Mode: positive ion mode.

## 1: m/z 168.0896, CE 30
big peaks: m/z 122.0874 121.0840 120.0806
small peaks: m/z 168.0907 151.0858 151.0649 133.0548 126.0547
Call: No annotation. Retention 8.1 min.

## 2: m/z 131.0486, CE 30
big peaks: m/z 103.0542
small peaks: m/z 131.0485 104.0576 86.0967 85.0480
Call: Ion formula C9H7O+; adduct and structure open. Retention 8.1 min.
Peak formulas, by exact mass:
131.0485: C9H7O+ (precursor)
103.0542: C8H7+ (loss of CO)
Possible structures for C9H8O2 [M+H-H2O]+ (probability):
Cinnamic acid, O=C(O)C=Cc1ccccc1 (0.30)
not listed (0.70)

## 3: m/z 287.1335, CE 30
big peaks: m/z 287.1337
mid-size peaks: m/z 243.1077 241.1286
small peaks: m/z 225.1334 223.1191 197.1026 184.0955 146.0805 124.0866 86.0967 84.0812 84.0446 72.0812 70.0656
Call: Ion formula probably C11H19N4O5+. Likely class: Carboxylic acids and derivatives. Retention 8.0 min.
Peak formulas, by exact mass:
287.1337: C11H19N4O5+ (precursor)
243.1077: C9H15N4O4+ (loss of C2H4O)
241.1286: C10H17N4O3+ (loss of CH2O2)
225.1334: C10H17N4O2+ (loss of CH2O3)
223.1191: C10H15N4O2+ (loss of CH2O2 + H2O)
197.1026: C8H13N4O2+ (loss of C3H6O3)
184.0955: C7H12N4O2+•
146.0805: C6H12NO3+
124.0866: C6H10N3+
86.0967: C5H12N+
84.0812: C5H10N+
84.0446: C4H6NO+
72.0812: C4H10N+
70.0656: C4H8N+

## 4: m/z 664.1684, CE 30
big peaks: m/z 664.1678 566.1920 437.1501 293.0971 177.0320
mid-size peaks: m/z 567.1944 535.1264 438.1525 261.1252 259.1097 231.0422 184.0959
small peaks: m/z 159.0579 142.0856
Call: Unassigned. Retention 8.0 min.

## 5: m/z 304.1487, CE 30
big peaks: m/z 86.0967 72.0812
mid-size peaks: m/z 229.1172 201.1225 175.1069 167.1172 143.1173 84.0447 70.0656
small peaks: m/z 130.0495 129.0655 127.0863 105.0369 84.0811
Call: C12H22N3O6+; most likely C12H21N3O6 as [M+H]+. No structure assigned. Retention 8.0 min.
Peak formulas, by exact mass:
229.1172: C10H17N2O4+ (loss of C2H5NO2)
201.1225: C9H17N2O3+
175.1069: C7H15N2O3+
167.1172: C9H15N2O+
143.1173: C7H15N2O+
130.0495: C5H8NO3+
129.0655: C5H9N2O2+
127.0863: C6H11N2O+
86.0967: C5H12N+
84.0811: C5H10N+
84.0447: C4H6NO+
72.0812: C4H10N+
70.0656: C4H8N+

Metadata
Organism: Homo sapiens
Time: 72 h pyruvate deprivation
Strain: RKO
Material: colorectal cancer cells
Method: positive mode, HSS T3 reversed phase
Treatment: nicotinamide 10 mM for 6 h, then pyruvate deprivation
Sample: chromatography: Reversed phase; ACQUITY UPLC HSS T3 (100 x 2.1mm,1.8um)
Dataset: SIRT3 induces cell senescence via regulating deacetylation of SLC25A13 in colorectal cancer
